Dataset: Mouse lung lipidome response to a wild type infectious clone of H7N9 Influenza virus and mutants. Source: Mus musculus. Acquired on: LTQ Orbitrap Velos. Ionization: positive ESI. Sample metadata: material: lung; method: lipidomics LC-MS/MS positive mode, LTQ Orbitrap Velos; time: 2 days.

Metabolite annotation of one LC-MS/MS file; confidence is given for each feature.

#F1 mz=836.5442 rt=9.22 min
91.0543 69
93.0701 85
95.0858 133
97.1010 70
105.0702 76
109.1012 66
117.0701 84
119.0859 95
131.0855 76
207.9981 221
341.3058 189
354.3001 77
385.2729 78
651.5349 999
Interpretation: Lipid: PS 40:6 (C46H78NO10P, [M+H]+).
Peaks:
- m/z 354.3001 C21H40NO3+
- m/z 341.3058 C21H41O3+
- m/z 131.0855 C10H11+
- m/z 119.0859 C9H11+
- m/z 117.0701 C9H9+
- m/z 109.1012 C8H13+
- m/z 105.0702 C8H9+
- m/z 97.1010 C7H13+
- m/z 95.0858 C7H11+
- m/z 93.0701 C7H9+
- m/z 91.0543 C7H7+

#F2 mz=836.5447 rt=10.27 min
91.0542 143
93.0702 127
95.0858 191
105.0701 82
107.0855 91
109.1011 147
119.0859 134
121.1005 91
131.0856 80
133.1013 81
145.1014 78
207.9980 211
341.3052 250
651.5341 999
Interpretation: Lipid: PS 40:6 (C46H78NO10P, [M+H]+).
Peaks:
- m/z 341.3052 C21H41O3+
- m/z 145.1014 C11H13+
- m/z 133.1013 C10H13+
- m/z 131.0856 C10H11+
- m/z 121.1005 C9H13+
- m/z 119.0859 C9H11+
- m/z 109.1011 C8H13+
- m/z 107.0855 C8H11+
- m/z 105.0701 C8H9+
- m/z 95.0858 C7H11+
- m/z 93.0702 C7H9+
- m/z 91.0542 C7H7+

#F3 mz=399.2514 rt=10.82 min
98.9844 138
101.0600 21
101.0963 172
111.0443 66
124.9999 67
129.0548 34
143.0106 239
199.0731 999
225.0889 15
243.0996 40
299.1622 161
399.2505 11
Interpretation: C18H39O7P, [M+H]+: Tri(butoxyethyl)phosphate or an isomer (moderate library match). CCCCOCCOP(=O)(OCCOCCCC)OCCOCCCC. (Organic acids and derivatives / Organic phosphoric acids and derivatives).
Peaks:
- m/z 399.2505 C18H40O7P+ precursor
- m/z 299.1622 C12H28O6P+
- m/z 243.0996 C8H20O6P+
- m/z 225.0889 C8H18O5P+
- m/z 199.0731 C6H16O5P+
- m/z 143.0106 C2H8O5P+
- m/z 124.9999 C2H6O4P+

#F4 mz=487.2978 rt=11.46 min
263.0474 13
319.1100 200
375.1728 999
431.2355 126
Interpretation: C29H44O4P+; most likely C29H43O4P as [M+H]+. No structure assigned. Likely class: Organic phosphoric acids and derivatives.
Ranked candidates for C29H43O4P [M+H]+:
- CC(C)(C)c1cc2c(c(C(C)(C)C)c1)OP(=O)(O)Oc1c(cc(C(C)(C)C)cc1C(C)(C)C)C2: 0.45
- CC(C)(C)c1ccc2c(C(C)(C)C)c1Cc1c(C(C)(C)C)ccc(c1C(C)(C)C)OP(=O)(O)O2: 0.04
- COP1(=O)Oc2c(cc(C(C)(C)C)cc2C(C)(C)C)-c2cc(C(C)(C)C)cc(C(C)(C)C)c2O1: 0.04
- CC(C)(C)c1cc2c(c(C(C)(C)C)c1)Cc1c(cc(C(C)(C)C)cc1C(C)(C)C)OP(=O)(O)O2: 0.04
- other: 0.43
Peaks:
- m/z 431.2355 C25H36O4P+ loss of C4H8
- m/z 375.1728 C21H28O4P+
- m/z 319.1100 C17H20O4P+

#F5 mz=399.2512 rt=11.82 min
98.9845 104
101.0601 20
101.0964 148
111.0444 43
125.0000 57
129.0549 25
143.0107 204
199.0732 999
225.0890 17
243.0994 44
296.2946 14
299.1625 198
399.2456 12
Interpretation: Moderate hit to Tri(butoxyethyl)phosphate, CCCCOCCOP(=O)(OCCOCCCC)OCCOCCCC; C18H39O7P as [M+H]+. The formula is firmer than the structure. Belongs to Organic acids and derivatives / Organic phosphoric acids and derivatives.
Peaks:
- m/z 299.1625 C12H28O6P+
- m/z 243.0994 C8H20O6P+
- m/z 225.0890 C8H18O5P+
- m/z 199.0732 C6H16O5P+
- m/z 143.0107 C2H8O5P+
- m/z 125.0000 C2H6O4P+
- m/z 101.0964 C6H13O+
- m/z 98.9845 H4O4P+

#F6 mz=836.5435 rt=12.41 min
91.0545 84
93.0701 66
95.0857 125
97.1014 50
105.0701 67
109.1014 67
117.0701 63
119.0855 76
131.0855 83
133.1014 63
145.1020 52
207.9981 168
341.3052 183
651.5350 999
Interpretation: Lipid: PS 40:6 (C46H78NO10P, [M+H]+). Only the total of carbons and double bonds is known.
Peaks:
- m/z 341.3052 C21H41O3+
- m/z 145.1020 C11H13+
- m/z 133.1014 C10H13+
- m/z 131.0855 C10H11+
- m/z 119.0855 C9H11+
- m/z 117.0701 C9H9+
- m/z 109.1014 C8H13+
- m/z 105.0701 C8H9+
- m/z 97.1014 C7H13+
- m/z 95.0857 C7H11+
- m/z 93.0701 C7H9+
- m/z 91.0545 C7H7+

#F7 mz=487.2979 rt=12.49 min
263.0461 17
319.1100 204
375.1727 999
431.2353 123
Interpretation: C29H44O4P+; most likely C29H43O4P as [M+H]+. No structure assigned. Likely class: Organic phosphoric acids and derivatives.
Ranked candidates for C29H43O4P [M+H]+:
- CC(C)(C)c1cc2c(c(C(C)(C)C)c1)OP(=O)(O)Oc1c(cc(C(C)(C)C)cc1C(C)(C)C)C2: 0.45
- CC(C)(C)c1ccc2c(C(C)(C)C)c1Cc1c(C(C)(C)C)ccc(c1C(C)(C)C)OP(=O)(O)O2: 0.04
- COP1(=O)Oc2c(cc(C(C)(C)C)cc2C(C)(C)C)-c2cc(C(C)(C)C)cc(C(C)(C)C)c2O1: 0.04
- CC(C)(C)c1cc2c(c(C(C)(C)C)c1)Cc1c(cc(C(C)(C)C)cc1C(C)(C)C)OP(=O)(O)O2: 0.04
- other: 0.43
Peaks:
- m/z 431.2353 C25H36O4P+ loss of C4H8
- m/z 375.1727 C21H28O4P+
- m/z 319.1100 C17H20O4P+

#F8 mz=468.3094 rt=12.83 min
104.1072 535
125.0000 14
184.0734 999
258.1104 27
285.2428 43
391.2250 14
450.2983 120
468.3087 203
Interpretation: LPC 14:0, C22H46NO7P, [M+H]+; lysophosphatidylcholine by its class-specific fragments.
Peaks:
- m/z 468.3087 C22H47NO7P+ precursor
- m/z 450.2983 C22H45NO6P+ loss of H2O
- m/z 285.2428 C17H33O3+
- m/z 184.0734 C5H15NO4P+
- m/z 104.1072 C5H14NO+

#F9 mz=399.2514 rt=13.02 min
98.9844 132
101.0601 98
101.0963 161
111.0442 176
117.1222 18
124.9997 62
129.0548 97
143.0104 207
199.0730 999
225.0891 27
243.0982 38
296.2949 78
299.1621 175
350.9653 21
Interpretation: Tentative: Tri(butoxyethyl)phosphate (C18H39O7P, [M+H]+), CCCCOCCOP(=O)(OCCOCCCC)OCCOCCCC, or a close isomer. Class: Organic acids and derivatives / Organic phosphoric acids and derivatives.
Peaks:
- m/z 299.1621 C12H28O6P+
- m/z 225.0891 C8H18O5P+
- m/z 199.0730 C6H16O5P+
- m/z 143.0104 C2H8O5P+
- m/z 124.9997 C2H6O4P+

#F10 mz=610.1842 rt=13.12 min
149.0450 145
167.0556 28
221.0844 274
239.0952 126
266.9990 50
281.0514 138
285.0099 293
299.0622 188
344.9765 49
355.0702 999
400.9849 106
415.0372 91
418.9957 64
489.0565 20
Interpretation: No annotation.

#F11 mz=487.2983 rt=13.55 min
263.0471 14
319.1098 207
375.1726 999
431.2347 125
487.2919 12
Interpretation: C29H44O4P+; most likely C29H43O4P as [M+H]+. No structure assigned. Likely class: Organic phosphoric acids and derivatives.
Ranked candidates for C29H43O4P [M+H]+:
- CC(C)(C)c1cc2c(c(C(C)(C)C)c1)OP(=O)(O)Oc1c(cc(C(C)(C)C)cc1C(C)(C)C)C2: 0.33
- CC(C)(C)c1ccc2c(C(C)(C)C)c1Cc1c(C(C)(C)C)ccc(c1C(C)(C)C)OP(=O)(O)O2: 0.04
- COP1(=O)Oc2c(cc(C(C)(C)C)cc2C(C)(C)C)-c2cc(C(C)(C)C)cc(C(C)(C)C)c2O1: 0.04
- CC(C)(C)c1cc2c(c(C(C)(C)C)c1)Cc1c(cc(C(C)(C)C)cc1C(C)(C)C)OP(=O)(O)O2: 0.04
- other: 0.55
Peaks:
- m/z 431.2347 C25H36O4P+ loss of C4H8
- m/z 375.1726 C21H28O4P+
- m/z 319.1098 C17H20O4P+

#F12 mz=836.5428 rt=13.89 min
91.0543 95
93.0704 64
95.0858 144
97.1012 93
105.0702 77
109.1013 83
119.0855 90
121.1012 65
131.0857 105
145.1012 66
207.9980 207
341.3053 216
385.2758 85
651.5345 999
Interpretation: PS 40:6, C46H78NO10P, [M+H]+; phosphatidylserine by its class-specific fragments. Only the total of carbons and double bonds is known.
Peaks:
- m/z 385.2758 C25H37O3+
- m/z 341.3053 C21H41O3+
- m/z 145.1012 C11H13+
- m/z 131.0857 C10H11+
- m/z 121.1012 C9H13+
- m/z 119.0855 C9H11+
- m/z 109.1013 C8H13+
- m/z 105.0702 C8H9+
- m/z 97.1012 C7H13+
- m/z 95.0858 C7H11+
- m/z 93.0704 C7H9+
- m/z 91.0543 C7H7+

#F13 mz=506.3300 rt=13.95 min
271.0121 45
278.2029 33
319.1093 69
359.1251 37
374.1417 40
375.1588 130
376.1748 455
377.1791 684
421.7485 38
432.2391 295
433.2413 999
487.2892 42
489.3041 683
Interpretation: Unknown.

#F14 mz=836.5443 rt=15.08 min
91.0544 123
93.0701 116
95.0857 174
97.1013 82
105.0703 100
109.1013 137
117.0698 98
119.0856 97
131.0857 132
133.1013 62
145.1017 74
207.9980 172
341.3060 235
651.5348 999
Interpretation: Fragments are those of a phosphatidylserine. Mass fits PS 40:6, C46H78NO10P, as [M+H]+. Only the total of carbons and double bonds is known.
Peaks:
- m/z 341.3060 C21H41O3+
- m/z 145.1017 C11H13+
- m/z 133.1013 C10H13+
- m/z 131.0857 C10H11+
- m/z 119.0856 C9H11+
- m/z 117.0698 C9H9+
- m/z 109.1013 C8H13+
- m/z 105.0703 C8H9+
- m/z 97.1013 C7H13+
- m/z 95.0857 C7H11+
- m/z 93.0701 C7H9+
- m/z 91.0544 C7H7+

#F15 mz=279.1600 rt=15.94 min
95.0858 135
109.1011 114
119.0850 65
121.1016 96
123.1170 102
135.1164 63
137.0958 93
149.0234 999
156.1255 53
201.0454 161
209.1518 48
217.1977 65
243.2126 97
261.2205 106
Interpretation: C16H23O4+; most likely C16H22O4 as [M+H]+. No structure assigned. Likely class: Benzene and substituted derivatives.
Ranked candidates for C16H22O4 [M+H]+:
- Dibutyl phthalate, CCCCOC(=O)c1ccccc1C(=O)OCCCC: 0.30
- Diisobutyl phthalate, CC(C)COC(=O)c1ccccc1C(=O)OCC(C)C: 0.05
- other: 0.65
Peaks:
- m/z 149.0234 C8H5O3+
- m/z 137.0958 C9H13O+
- m/z 135.1164 C10H15+
- m/z 123.1170 C9H15+
- m/z 121.1016 C9H13+
- m/z 119.0850 C9H11+
- m/z 109.1011 C8H13+
- m/z 95.0858 C7H11+

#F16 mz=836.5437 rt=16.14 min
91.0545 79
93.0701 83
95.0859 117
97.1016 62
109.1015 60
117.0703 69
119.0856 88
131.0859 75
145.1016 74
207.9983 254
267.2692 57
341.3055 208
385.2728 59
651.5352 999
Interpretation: Level 3: PS 40:6 | C46H78NO10P | [M+H]+. Only the total of carbons and double bonds is known.
Peaks:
- m/z 341.3055 C21H41O3+
- m/z 267.2692 C18H35O+
- m/z 145.1016 C11H13+
- m/z 131.0859 C10H11+
- m/z 119.0856 C9H11+
- m/z 117.0703 C9H9+
- m/z 109.1015 C8H13+
- m/z 97.1016 C7H13+
- m/z 95.0859 C7H11+
- m/z 93.0701 C7H9+
- m/z 91.0545 C7H7+

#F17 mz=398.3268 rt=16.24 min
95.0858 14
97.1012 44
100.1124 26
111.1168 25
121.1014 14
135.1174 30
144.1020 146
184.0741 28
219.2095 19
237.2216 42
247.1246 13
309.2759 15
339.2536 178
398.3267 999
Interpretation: The ion is C23H44NO4+. Likely class: Fatty Acyls.
Peaks:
- m/z 398.3267 C23H44NO4+ precursor
- m/z 339.2536 C20H35O4+ loss of C3H9N
- m/z 237.2216 C16H29O+
- m/z 184.0741 C9H12O4+•
- m/z 144.1020 C7H14NO2+
- m/z 135.1174 C10H15+
- m/z 121.1014 C9H13+
- m/z 111.1168 C8H15+
- m/z 100.1124 C6H14N+
- m/z 97.1012 C7H13+
- m/z 95.0858 C7H11+

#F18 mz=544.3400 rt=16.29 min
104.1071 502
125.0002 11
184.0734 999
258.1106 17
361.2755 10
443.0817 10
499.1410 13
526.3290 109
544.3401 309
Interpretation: Lipid: LPC 20:4 (C28H50NO7P, [M+H]+).
Peaks:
- m/z 544.3401 C28H51NO7P+ precursor
- m/z 526.3290 C28H49NO6P+ loss of H2O
- m/z 184.0734 C5H15NO4P+
- m/z 104.1071 C5H14NO+

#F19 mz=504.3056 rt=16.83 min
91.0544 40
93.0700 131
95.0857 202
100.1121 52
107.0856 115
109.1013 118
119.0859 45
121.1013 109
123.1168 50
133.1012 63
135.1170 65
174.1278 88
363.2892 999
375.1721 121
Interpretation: LPE 20:3, C25H46NO7P, [M+H]+; lysophosphatidylethanolamine by its class-specific fragments. Double-bond position and branching are not determined.
Peaks:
- m/z 363.2892 C23H39O3+
- m/z 174.1278 C12H16N+
- m/z 135.1170 C10H15+
- m/z 133.1012 C10H13+
- m/z 123.1168 C9H15+
- m/z 121.1013 C9H13+
- m/z 119.0859 C9H11+
- m/z 109.1013 C8H13+
- m/z 107.0856 C8H11+
- m/z 100.1121 C6H14N+
- m/z 95.0857 C7H11+
- m/z 93.0700 C7H9+
- m/z 91.0544 C7H7+

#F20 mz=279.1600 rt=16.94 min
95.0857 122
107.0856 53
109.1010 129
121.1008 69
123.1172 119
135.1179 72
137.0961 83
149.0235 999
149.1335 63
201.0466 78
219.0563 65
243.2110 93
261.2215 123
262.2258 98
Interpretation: C16H23O4+; most likely C16H22O4 as [M+H]+. No structure assigned. Likely class: Benzene and substituted derivatives.
Ranked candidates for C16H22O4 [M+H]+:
- Dibutyl phthalate, CCCCOC(=O)c1ccccc1C(=O)OCCCC: 0.30
- Diisobutyl phthalate, CC(C)COC(=O)c1ccccc1C(=O)OCC(C)C: 0.05
- other: 0.65
Peaks:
- m/z 149.1335 C11H17+
- m/z 149.0235 C8H5O3+
- m/z 137.0961 C9H13O+
- m/z 135.1179 C10H15+
- m/z 123.1172 C9H15+
- m/z 121.1008 C9H13+
- m/z 109.1010 C8H13+
- m/z 107.0856 C8H11+
- m/z 95.0857 C7H11+
